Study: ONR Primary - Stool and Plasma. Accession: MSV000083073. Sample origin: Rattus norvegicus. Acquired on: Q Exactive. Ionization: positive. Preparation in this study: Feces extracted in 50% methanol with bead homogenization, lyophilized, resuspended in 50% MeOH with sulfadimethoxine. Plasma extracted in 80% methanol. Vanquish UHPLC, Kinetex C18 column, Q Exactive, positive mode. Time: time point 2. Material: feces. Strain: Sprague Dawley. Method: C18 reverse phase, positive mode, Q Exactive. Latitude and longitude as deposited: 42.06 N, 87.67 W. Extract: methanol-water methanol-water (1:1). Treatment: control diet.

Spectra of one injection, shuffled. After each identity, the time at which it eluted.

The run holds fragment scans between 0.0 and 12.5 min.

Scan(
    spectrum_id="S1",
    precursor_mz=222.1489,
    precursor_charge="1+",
    msms=[(55.0552,53,"C4H7+"),(87.9022,40),(101.0604,110,"C5H9O2+"),(120.0816,66,"C8H10N+"),(122.0967,588,"C8H12N+"),(131.0056,45),(163.1231,87),(203.1895,52),(222.1489,1000,"C13H20NO2+ (precursor)")]
)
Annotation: The ion is C13H20NO2+. Observed at 63 s.

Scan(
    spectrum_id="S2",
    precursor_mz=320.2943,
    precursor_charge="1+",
    msms=[(58.0659,135,"C3H8N+"),(91.0548,450,"C7H7+"),(95.0859,57,"C7H11+"),(107.0858,34,"C8H11+"),(109.1013,66,"C8H13+"),(119.0857,49,"C9H11+"),(121.1011,37,"C9H13+"),(147.1168,36,"C11H15+"),(228.2324,275,"C14H30NO+ loss of C7H8"),(256.2140,45),(273.2210,34),(274.2247,56),(275.2008,58),(320.2946,1000,"C21H38NO+ (precursor)")]
)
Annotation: Ion C21H38NO+, likely [M]+ of C21H38NO; structure open. Class: Benzene and substituted derivatives. Observed at 267 s.
Structure candidates for C21H38NO [M]+, most likely first: benzyl-(12-hydroxydodecyl)-dimethylazanium, C[N+](C)(CCCCCCCCCCCCO)Cc1ccccc1 0.45; none of these 0.55

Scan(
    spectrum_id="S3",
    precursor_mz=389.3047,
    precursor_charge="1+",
    msms=[(81.0706,489,"C6H9+"),(95.0861,248,"C7H11+"),(107.0863,193,"C8H11+"),(109.1016,264,"C8H13+"),(133.1016,268,"C10H13+"),(135.1166,347,"C10H15+"),(147.1171,300,"C11H15+"),(149.1329,232,"C11H17+"),(159.1173,163,"C12H15+"),(161.1327,554,"C12H17+"),(163.1481,188,"C12H19+"),(175.1483,258,"C13H19+"),(339.2687,246,"C24H35O+ loss of CH6O2"),(371.2953,1000,"C25H39O2+ loss of H2O")]
)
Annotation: The ion is C25H41O3+. Observed at 363 s.
Structure candidates for C25H42O4 [M+H-H2O]+, most likely first: Methyl Deoxycholate, COC(=O)CCC(C)C1CCC2C3CCC4CC(O)CCC4(C)C3CC(O)C12C 0.23; COC1CCC2(C)C(CCC3C2CC(O)C2(C)C(C(C)CCC(=O)O)CCC32)C1 0.03; none of these 0.74

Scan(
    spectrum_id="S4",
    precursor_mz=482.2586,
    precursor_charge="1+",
    msms=[(70.0659,148,"C4H8N+"),(72.0815,94,"C4H10N+"),(86.0973,135,"C5H12N+"),(151.0485,57,"C5H8N2NaO2+"),(190.7980,52),(211.1018,69),(233.0199,64),(241.1168,119,"C9H18N2NaO4+"),(308.1946,157),(324.1885,70,"C11H26N5O6+"),(336.1898,77,"C15H27N3NaO4+"),(354.2001,271),(437.2379,98,"C19H34N4NaO6+ loss of CH3NO"),(482.2589,1000,"C20H37N5NaO7+ (precursor)")]
)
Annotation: Ion C20H37N5NaO7+, likely [M+Na]+ of C20H37N5O7; structure open. Observed at 145 s.

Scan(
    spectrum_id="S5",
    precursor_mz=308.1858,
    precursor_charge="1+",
    msms=[(55.0551,71,"C4H7+"),(70.0659,66,"C4H8N+"),(84.0816,91,"C5H10N+"),(86.0972,176,"C5H12N+"),(87.0447,96,"C4H7O2+"),(101.0604,57,"C5H9O2+"),(121.0651,517,"C8H9O+"),(126.0916,156,"C7H12NO+"),(170.1177,81,"C9H16NO2+"),(182.1181,97,"C10H16NO2+"),(188.1282,272,"C9H18NO3+"),(190.1227,135,"C12H16NO+"),(208.1344,68,"C12H18NO2+"),(308.1856,1000,"C17H26NO4+ (precursor)")]
)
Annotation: The ion is C17H26NO4+. Observed at 154 s.

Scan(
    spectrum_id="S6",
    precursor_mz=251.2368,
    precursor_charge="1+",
    msms=[(55.0187,355,"C3H3O+"),(67.0550,263,"C5H7+"),(69.0707,952,"C5H9+"),(81.0706,536,"C6H9+"),(83.0862,236,"C6H11+"),(93.0706,350,"C7H9+"),(95.0861,638,"C7H11+"),(97.1016,232,"C7H13+"),(109.1016,376,"C8H13+"),(121.1016,364,"C9H13+"),(123.1173,242,"C9H15+"),(135.1170,288,"C10H15+"),(139.1118,811,"C9H15O+"),(251.2371,1000,"C17H31O+ (precursor)")]
)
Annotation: The ion is C17H31O+. Observed at 406 s.

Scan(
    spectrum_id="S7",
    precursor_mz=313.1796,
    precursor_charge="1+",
    msms=[(95.0861,87,"C7H11+"),(107.0859,57,"C8H11+"),(145.1011,60,"C11H13+"),(147.0807,55,"C10H11O+"),(173.0963,119),(185.0964,70,"C13H13O+"),(187.1122,83),(209.1328,116,"C16H17+"),(211.1118,346,"C15H15O+"),(225.1276,77,"C16H17O+ loss of C4H8O2"),(249.1637,119,"C19H21+ loss of CH2O2 + H2O"),(267.1746,1000,"C19H23O+ loss of CH2O2"),(268.1778,80),(313.1800,235,"C20H25O3+ (precursor)")]
)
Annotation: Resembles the [M+H-H2O]+ spectrum of 7-hydroxy-1,4a-dimethyl-9-oxo-7-propan-2-yl-2,3,4,4b,5,6,10,10a-octahydrophenanthrene-1-carboxylic acid (CC(C)C1(O)C=C2C(=O)CC3C(C)(C(=O)O)CCCC3(C)C2CC1, m/z 317.2111); the precursor differs by -H4. 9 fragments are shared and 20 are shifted. Ion formula C20H25O3+. The link is tentative. Observed at 229 s.

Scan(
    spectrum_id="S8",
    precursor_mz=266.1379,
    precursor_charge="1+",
    msms=[(55.0551,122,"C4H7+"),(70.0659,150,"C4H8N+"),(72.0814,80,"C4H10N+"),(83.0495,109,"C5H7O+"),(84.0813,265,"C5H10N+"),(86.0969,309,"C5H12N+"),(101.0604,261,"C5H9O2+"),(110.0720,69),(120.0809,103,"C8H10N+"),(129.1023,179),(146.0629,55),(157.1335,86),(166.0864,545,"C9H12NO2+"),(266.1384,1000,"C14H20NO4+ (precursor)")]
)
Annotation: The ion is C14H20NO4+. Observed at 35 s.

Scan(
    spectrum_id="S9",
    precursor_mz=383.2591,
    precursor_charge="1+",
    msms=[(81.0706,300,"C6H9+"),(95.0859,330,"C7H11+"),(107.0859,300,"C8H11+"),(121.1015,293,"C9H13+"),(135.1169,277,"C10H15+"),(145.1015,322,"C11H13+"),(147.1165,329,"C11H15+"),(159.1170,457,"C12H15+"),(171.1171,698,"C13H15+"),(173.1328,261,"C13H17+"),(266.2105,292),(355.0868,252),(365.2473,607),(383.2568,1000,"C25H35O3+ (precursor)")]
)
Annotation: The ion is C25H35O3+. Observed at 255 s.

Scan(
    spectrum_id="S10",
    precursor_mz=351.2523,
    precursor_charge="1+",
    msms=[(81.0705,378,"C6H9+"),(93.0704,275,"C7H9+"),(95.0860,325,"C7H11+"),(107.0860,379,"C8H11+"),(121.1017,289,"C9H13+"),(133.1013,288,"C10H13+"),(147.1169,578,"C11H15+"),(149.1326,411,"C11H17+"),(159.1170,320,"C12H15+"),(255.2108,283,"C19H27+ loss of C2H8O4"),(279.2108,303,"C21H27+ loss of H8O4"),(297.2209,508),(315.2325,710,"C21H31O2+ loss of 2 H2O"),(333.2426,1000,"C21H33O3+ loss of H2O")]
)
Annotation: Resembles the [M+H]+ spectrum of Alfaxalone (CC(=O)C1CCC2C3CCC4CC(O)CCC4(C)C3C(=O)CC12C, m/z 333.2424); the precursor differs by +H2O. (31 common, 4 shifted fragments) Ion formula C21H35O4+. Reads as water added: a hydrated form, or a less dehydrated ion of the same compound. The formula is firmer than the structure. Observed at 260 s.

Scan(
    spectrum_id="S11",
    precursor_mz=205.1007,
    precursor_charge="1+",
    msms=[(57.0343,116,"C3H5O+"),(72.0452,167,"C3H6NO+"),(78.0378,93,"C2H8NS+"),(86.0606,123,"C4H8NO+"),(102.0379,89,"C4H8NS+"),(117.0373,110,"C5H9OS+ loss of C3H8N2O"),(120.0484,92,"C4H10NOS+ loss of C4H7NO"),(128.0708,1000,"C6H10NO2+ loss of C2H7NS"),(132.0481,128,"C5H10NOS+ loss of C3H7NO"),(134.0633,95,"C5H12NOS+ loss of C3H5NO"),(146.0598,77),(149.0743,365,"C5H13N2OS+ loss of C3H4O"),(188.0713,88),(205.1010,171,"C8H17N2O2S+ (precursor)")]
)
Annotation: Ion C8H17N2O2S+, likely [M+H]+ of C8H16N2O2S; structure open. Observed at 176 s.
Structure candidates for C8H16N2O2S [M+H]+, most likely first: CCC(=O)NCCC(=O)NCCS (in silico) 0.10; none of these 0.90

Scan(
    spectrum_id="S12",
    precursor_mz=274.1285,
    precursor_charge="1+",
    msms=[(69.0343,274,"C4H5O+"),(83.0498,516,"C5H7O+"),(84.0813,282,"C5H10N+"),(86.0606,459,"C4H8NO+"),(104.0711,591,"C4H10NO2+"),(110.0606,210,"C6H8NO+"),(111.0445,846,"C6H7O2+"),(112.0761,403,"C6H10NO+"),(128.0710,330,"C6H10NO2+"),(130.0863,333,"C6H12NO2+"),(140.0708,380,"C7H10NO2+"),(214.1077,1000,"C10H16NO4+ loss of C2H4O2"),(257.1283,193),(274.1288,754,"C12H20NO6+ (precursor)")]
)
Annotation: The ion is C12H20NO6+. Observed at 147 s.

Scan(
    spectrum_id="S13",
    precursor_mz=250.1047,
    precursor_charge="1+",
    msms=[(55.0551,44,"C4H7+"),(119.0858,45,"C9H11+"),(120.0809,301,"C8H10N+"),(121.0844,49),(143.0848,46),(150.1280,162),(174.0891,508,"C9H13NNaO+ loss of C2H4O3"),(176.1070,250,"C11H14NO+ loss of H3NaO3"),(187.1138,60),(205.1216,52),(218.0790,1000,"C10H13NNaO3+ loss of CH4O"),(219.0828,81),(236.0887,67),(250.1046,339,"C11H17NNaO4+ (precursor)")]
)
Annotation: Ion C11H17NNaO4+, likely [M+Na]+ of C11H17NO4; structure open. Observed at 186 s.

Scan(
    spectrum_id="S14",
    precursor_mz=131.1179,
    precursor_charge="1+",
    msms=[(56.0503,34),(56.9656,51),(70.0658,55,"C4H8N+ loss of C2H7NO"),(72.0451,21),(72.0815,65,"C4H10N+ loss of C2H5NO"),(84.0450,567),(84.0814,1000,"C5H10N+ loss of CH5NO"),(85.0290,28),(85.0483,137),(85.0847,152),(86.0970,47,"C5H12N+ loss of CH3NO"),(100.0248,26),(113.1158,28),(114.0917,99,"C6H12NO+ loss of NH3")]
)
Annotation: Ion C6H15N2O+, likely [M+H]+ of C6H14N2O; structure open. Observed at 19 s.
Structure candidates for C6H14N2O [M+H]+, most likely first: N-acetylputrescine, CC(=O)NCCCCN 0.38; NCCCCNCC=O (in silico) 0.06; none of these 0.56

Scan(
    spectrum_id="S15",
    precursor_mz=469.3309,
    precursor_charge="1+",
    msms=[(81.0704,447,"C6H9+"),(93.0706,487,"C7H9+"),(95.0860,1000,"C7H11+"),(107.0858,655,"C8H11+"),(109.1016,704,"C8H13+"),(119.0858,440,"C9H11+"),(121.1016,820,"C9H13+"),(133.1012,497,"C10H13+"),(135.1172,564,"C10H15+"),(145.1014,557,"C11H13+"),(147.1175,438,"C11H15+"),(159.1169,737,"C12H15+"),(173.1328,513,"C13H17+"),(199.1485,415,"C15H19+")]
)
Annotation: The ion is C30H45O4+. Class: Prenol lipids. Observed at 300 s.

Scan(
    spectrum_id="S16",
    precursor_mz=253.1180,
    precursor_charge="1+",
    msms=[(72.0815,332,"C4H10N+"),(84.0813,456,"C5H10N+"),(101.0601,400,"C5H9O2+"),(120.0811,539,"C8H10N+"),(136.0760,982,"C8H10NO+"),(153.1022,420,"C8H13N2O+"),(165.0549,564,"C9H9O3+ loss of C3H8N2O"),(182.0814,1000,"C9H12NO3+ loss of C3H5NO"),(195.1134,300,"C10H15N2O2+ loss of C2H2O2"),(207.0777,278,"C10H11N2O3+ loss of C2H6O"),(208.0607,455,"C10H10NO4+ loss of C2H7N"),(209.1286,329,"C11H17N2O2+ loss of CO2"),(236.1278,463),(253.1188,418,"C12H17N2O4+ (precursor)")]
)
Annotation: Ion C12H17N2O4+, likely [M+H]+ of C12H16N2O4; structure open. Observed at 27 s.
Structure candidates for C12H16N2O4 [M+H]+, most likely first: CC(N)C(=O)NC(Cc1ccc(O)cc1)C(=O)O 0.30; H-Beta-Ala-Tyr-OH, NCCC(=O)NC(Cc1ccc(O)cc1)C(=O)O 0.09; CNCC(=O)NC(Cc1ccc(O)cc1)C(=O)O 0.06; none of these 0.55

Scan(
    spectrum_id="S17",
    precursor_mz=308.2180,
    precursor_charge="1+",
    msms=[(72.0815,475,"C4H10N+"),(84.0814,853,"C5H10N+"),(98.0970,213,"C6H12N+"),(112.1125,734,"C7H14N+"),(128.0708,257,"C6H10NO2+"),(129.1389,595,"C7H17N2+"),(130.0865,196,"C6H12NO2+"),(185.1288,250),(198.1129,156,"C10H16NO3+"),(216.1234,393,"C10H18NO4+ loss of C3H12N2O"),(225.1234,229),(234.1335,239,"C10H20NO5+ loss of C3H10N2"),(272.1967,214,"C13H26N3O3+ loss of 2 H2O"),(308.2180,1000,"C13H30N3O5+ (precursor)")]
)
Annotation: Ion C13H30N3O5+, likely [M+H]+ of C13H29N3O5; structure open. Observed at 19 s.

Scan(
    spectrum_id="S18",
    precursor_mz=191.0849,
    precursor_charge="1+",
    msms=[(72.0452,228,"C3H6NO+"),(78.0379,152,"C2H8NS+"),(102.0377,164,"C4H8NS+ loss of C3H7NO2"),(103.0217,622,"C4H7OS+ loss of C3H8N2O"),(114.0380,137,"C5H8NS+ loss of C2H7NO2"),(114.0553,1000,"C5H8NO2+ loss of C2H7NS"),(120.0481,673,"C4H10NOS+ loss of C3H5NO"),(131.0640,143,"C5H11N2S+ loss of C2H4O2"),(132.0480,173,"C5H10NOS+ loss of C2H5NO"),(145.1010,64),(146.0603,43),(149.0744,469,"C5H13N2OS+ loss of C2H2O"),(174.0585,126,"C7H12NO2S+ loss of NH3"),(191.0849,387,"C7H15N2O2S+ (precursor)")]
)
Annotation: Ion C7H15N2O2S+, likely [M+H]+ of C7H14N2O2S; structure open. Observed at 147 s.
Structure candidates for C7H14N2O2S [M+H]+, most likely first: S-[2-(3-aminopropanoylamino)ethyl] ethanethioate, CC(=O)SCCNC(=O)CCN 0.38; CC(=O)NCCC(=O)SCCN (in silico) 0.04; none of these 0.58

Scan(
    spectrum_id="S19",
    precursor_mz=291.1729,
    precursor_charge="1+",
    msms=[(58.0445,49),(70.0658,118,"C4H8N+"),(84.0813,397,"C5H10N+"),(86.0970,170,"C5H12N+"),(110.0718,68),(132.0843,1000,"C6H14NS+"),(193.8668,60),(231.1107,167),(291.1716,103,"C13H27N2O3S+ (precursor)")]
)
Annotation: Ion C13H27N2O3S+, likely [M+H]+ of C13H26N2O3S; structure open. Class: Carboxylic acids and derivatives. Observed at 133 s.

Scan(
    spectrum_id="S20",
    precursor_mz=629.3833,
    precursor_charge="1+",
    msms=[(187.1120,547,"C13H15O+"),(188.1154,40),(199.1124,28),(227.1425,33),(269.1899,51,"C19H25O+"),(315.1956,1000,"C20H27O3+"),(316.1987,104)]
)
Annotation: The ion is C40H53O6+. Observed at 363 s.

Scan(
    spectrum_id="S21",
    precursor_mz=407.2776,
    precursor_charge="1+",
    msms=[(81.0705,337,"C6H9+"),(95.0859,331,"C7H11+"),(105.0703,339,"C8H9+"),(121.1015,330,"C9H13+"),(133.1014,590,"C10H13+"),(157.1016,320,"C12H13+"),(159.1170,556,"C12H15+"),(167.1064,419,"C10H15O2+"),(173.1329,329,"C13H17+"),(179.1068,1000,"C11H15O2+"),(201.1642,377,"C15H21+"),(353.2474,708,"C24H33O2+ loss of 3 H2O"),(371.2562,399),(389.2681,724)]
)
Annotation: Ion C24H39O5+, likely [M+H]+ of C24H38O5; structure open. Class: Steroids and steroid derivatives. Observed at 232 s.

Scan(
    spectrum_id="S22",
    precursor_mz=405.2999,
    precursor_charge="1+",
    msms=[(95.0861,200,"C7H11+"),(107.0861,222,"C8H11+"),(119.0860,212,"C9H11+"),(121.1015,153,"C9H13+"),(133.1012,142,"C10H13+"),(147.1171,252,"C11H15+"),(201.1638,141,"C15H21+"),(215.1794,557,"C16H23+"),(309.2572,189),(319.2408,152),(327.2684,1000,"C23H35O+ loss of C2H6O3"),(337.2513,237),(355.2632,474,"C24H35O2+ loss of CH6O2"),(373.2735,444)]
)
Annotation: Formula C25H40O4, ion [M+H]+. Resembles methyl (3alpha)-3-hydroxy-12-oxocholan-24-oate (C(CC(C)C1CCC2C3CCC4CC(O)CCC4(C)C3CC(=O)C12C)C(=O)OC) but not peak for peak; possibly an isomer. Observed at 371 s.

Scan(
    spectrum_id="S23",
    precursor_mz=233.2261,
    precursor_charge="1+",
    msms=[(67.0549,333,"C5H7+"),(81.0705,544,"C6H9+"),(93.0705,414,"C7H9+"),(95.0860,613,"C7H11+"),(107.0859,227,"C8H11+"),(109.1016,322,"C8H13+"),(121.1015,779,"C9H13+"),(135.1170,528,"C10H15+ loss of C7H14"),(137.1327,183,"C10H17+ loss of C7H12"),(149.1328,506,"C11H17+ loss of C6H12"),(159.1169,201),(163.1483,242,"C12H19+ loss of C5H10"),(215.1803,377),(233.2264,1000,"C17H29+ (precursor)")]
)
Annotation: The ion is C17H29+. Observed at 405 s.
Structure candidates for C17H30O [M+H-H2O]+, most likely first: heptadeca-7,9,12-trien-6-ol, CCCCC=CCC=CC=CC(O)CCCCC 0.11; C=CCCCCCC(O)C=CC=CCCCCC (in silico) 0.04; none of these 0.85

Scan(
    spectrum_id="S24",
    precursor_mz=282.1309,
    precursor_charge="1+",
    msms=[(55.0551,319,"C4H7+"),(70.0659,166,"C4H8N+"),(74.0609,118,"C3H8NO+"),(83.0497,103,"C5H7O+"),(84.0451,98,"C4H6NO+"),(84.0813,217,"C5H10N+"),(101.0602,469,"C5H9O2+"),(120.0810,162,"C8H10N+"),(151.0866,220),(163.0863,107),(169.0585,117),(181.0968,142),(182.0814,615,"C9H12NO3+"),(282.1320,1000,"C12H21NNaO5+ (precursor)")]
)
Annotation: The ion is C12H21NNaO5+. Another ion of the same compound would help confirm this. Observed at 30 s.

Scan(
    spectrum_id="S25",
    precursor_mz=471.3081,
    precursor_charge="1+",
    msms=[(81.0705,59,"C6H9+"),(95.0861,117,"C7H11+"),(107.0865,65,"C8H11+"),(109.1017,86,"C8H13+"),(119.0858,74,"C9H11+"),(121.1017,96,"C9H13+"),(133.1015,64,"C10H13+"),(147.1166,83,"C11H15+"),(159.1166,63,"C12H15+"),(185.1319,69),(429.2645,79),(431.2773,92,"C24H40NaO5+ loss of C3H4"),(453.2990,127,"C27H42NaO4+ loss of H2O"),(471.3088,1000,"C27H44NaO5+ (precursor)")]
)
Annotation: Ion C27H44NaO5+, likely [M+Na]+ of C27H44O5; structure open. Observed at 298 s.

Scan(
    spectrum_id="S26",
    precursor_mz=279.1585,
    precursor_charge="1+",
    msms=[(67.0550,154,"C5H7+"),(81.0705,248,"C6H9+"),(95.0860,222,"C7H11+"),(107.0858,66,"C8H11+"),(109.0650,56,"C7H9O+"),(109.1017,109,"C8H13+"),(121.1014,56,"C9H13+"),(164.0832,179,"C10H12O2+•"),(165.0911,1000,"C10H13O2+"),(166.0946,128),(243.1379,56,"C16H19O2+ loss of 2 H2O"),(260.1400,71),(261.1465,52),(279.1553,225)]
)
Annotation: Ion C16H23O4+, likely [M+H]+ of C16H22O4; structure open. Observed at 273 s.
Structure candidates for C16H22O4 [M+H]+, most likely first: alpha-Cehc, Cc1c(C)c2c(c(C)c1O)CCC(C)(CCC(=O)O)O2 0.14; alpha-tocopheronolactone, Cc1c(C)c(O)c(CCC2(C)CCC(=O)O2)c(C)c1O 0.10; CC(=O)OCC1(C)CCc2c(C)c(O)c(C)c(C)c2O1 0.04; none of these 0.72

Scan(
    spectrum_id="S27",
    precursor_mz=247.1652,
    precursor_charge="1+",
    msms=[(70.0660,42,"C4H8N+"),(72.0814,82,"C4H10N+"),(84.0813,58,"C5H10N+"),(86.0970,1000,"C5H12N+"),(105.8633,43),(116.0711,152,"C5H10NO2+"),(129.1028,45,"C6H13N2O+"),(132.1022,62,"C6H14NO2+"),(134.0815,301,"C5H12NO3+"),(147.1122,60),(160.0764,45),(190.1025,44),(201.1253,87),(230.1034,85)]
)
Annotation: Ion C11H23N2O4+, likely [M+H]+ of C11H22N2O4; structure open. Class: Carboxylic acids and derivatives. Observed at 48 s.

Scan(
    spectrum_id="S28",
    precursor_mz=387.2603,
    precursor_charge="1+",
    msms=[(69.0706,34),(70.0658,41,"C4H8N+"),(72.0816,46,"C4H10N+"),(84.0814,40,"C5H10N+"),(86.0970,1000,"C5H12N+"),(129.1029,53,"C6H13N2O+"),(157.1336,181,"C8H17N2O+"),(175.1199,33),(185.1285,239,"C9H17N2O2+"),(185.1641,32),(203.1393,170,"C9H19N2O3+"),(253.1909,22),(298.2122,31)]
)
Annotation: Ion C18H35N4O5+, likely [M+H]+ of C18H34N4O5; structure open. Class: Polypeptides. Observed at 148 s.
Structure candidates for C18H34N4O5 [M+H]+, most likely first: CCC(C)C(N)C(=O)NC(C)C(=O)NC(C)C(=O)NC(C(=O)O)C(C)CC 0.05; CC(C)CC(N)C(=O)NC(C)C(=O)NC(C)C(=O)NC(CC(C)C)C(=O)O (in silico) 0.04; CC(C)CC(NC(=O)C(C)NC(=O)C(CC(C)C)NC(=O)C(C)N)C(=O)O 0.04; none of these 0.87

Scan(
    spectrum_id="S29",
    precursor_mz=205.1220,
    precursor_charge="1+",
    msms=[(91.0547,67,"C7H7+"),(99.0810,46,"C6H11O+"),(105.0705,38),(107.0496,149,"C7H7O+ loss of C6H10O"),(119.0859,175,"C9H11+ loss of C4H6O2"),(121.0651,66,"C8H9O+ loss of C5H8O"),(133.0649,135,"C9H9O+ loss of C4H8O"),(145.0648,41,"C10H9O+ loss of C3H8O"),(147.0806,1000,"C10H11O+ loss of C3H6O"),(148.0834,67),(159.1170,81,"C12H15+ loss of CH2O2"),(175.1120,140,"C12H15O+ loss of CH2O"),(183.1035,39),(205.1226,118,"C13H17O2+ (precursor)")]
)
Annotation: The ion is C13H17O2+. Observed at 295 s.

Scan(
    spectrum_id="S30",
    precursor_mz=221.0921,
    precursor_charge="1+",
    msms=[(71.0842,36),(75.9619,36),(80.9517,30),(147.1168,35),(161.0597,77,"C10H9O2+ loss of CH4N2O"),(161.0710,596,"C9H9N2O+ loss of C2H4O2"),(161.0937,41),(175.0872,130,"C10H11N2O+ loss of CH2O2"),(175.1115,36),(203.0830,39,"C11H11N2O2+ loss of H2O"),(221.0931,1000,"C11H13N2O3+ (precursor)")]
)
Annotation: Ion C11H13N2O3+, likely [M+H]+ of C11H12N2O3; structure open. Observed at 156 s.

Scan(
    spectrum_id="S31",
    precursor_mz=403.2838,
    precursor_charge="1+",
    msms=[(81.0705,219,"C6H9+"),(95.0862,280,"C7H11+"),(107.0861,269,"C8H11+"),(109.1017,220,"C8H13+"),(119.0857,272,"C9H11+"),(121.1016,239,"C9H13+"),(133.1016,219,"C10H13+"),(137.0962,270,"C9H13O+"),(159.1167,292,"C12H15+"),(349.2516,298),(367.2641,1000,"C25H35O2+ loss of 2 H2O"),(368.2668,208),(385.2757,925,"C25H37O3+ loss of H2O"),(403.2885,797,"C25H39O4+ (precursor)")]
)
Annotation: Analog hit: Deoxycholic acid | CC(CCC(=O)O)C1CCC2C3CCC4CC(O)CCC4(C)C3CC(O)C12C | [M+H-H2O]+ | delta +27.9949 | +CO. 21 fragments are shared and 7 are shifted. Ion formula C25H39O4+. The formula is firmer than the structure. Observed at 275 s.

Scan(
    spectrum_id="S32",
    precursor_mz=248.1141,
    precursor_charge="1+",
    msms=[(70.0658,38,"C4H8N+"),(72.0814,45,"C4H10N+"),(84.0814,62,"C5H10N+"),(86.0970,112),(88.0399,36,"C3H6NO2+"),(104.0535,53),(129.1020,30),(132.1020,46),(147.1129,28),(201.1242,41),(217.0963,48,"C10H11N5O+•"),(230.1037,191,"C11H12N5O+ loss of H2O"),(231.0693,40),(248.1141,1000,"C11H14N5O2+ (precursor)")]
)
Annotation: C11H14N5O2+ fits the precursor and fragments; [M+H]+ of C11H13N5O2. Structure not assigned. Observed at 43 s.

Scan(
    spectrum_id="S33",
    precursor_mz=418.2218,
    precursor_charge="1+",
    msms=[(60.0452,71,"C2H6NO+"),(88.0399,94,"C3H6NO2+"),(95.0861,73,"C7H11+"),(106.0503,407,"C3H8NO3+"),(131.0857,258,"C10H11+"),(133.1012,182,"C10H13+"),(145.1013,70,"C11H13+"),(157.1010,87,"C12H13+"),(239.1792,111,"C18H23+"),(285.1847,1000,"C19H25O2+"),(286.1872,121),(313.1523,74),(372.2164,103),(418.2219,83,"C23H32NO6+ (precursor)")]
)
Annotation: The ion is C23H32NO6+. Observed at 267 s.
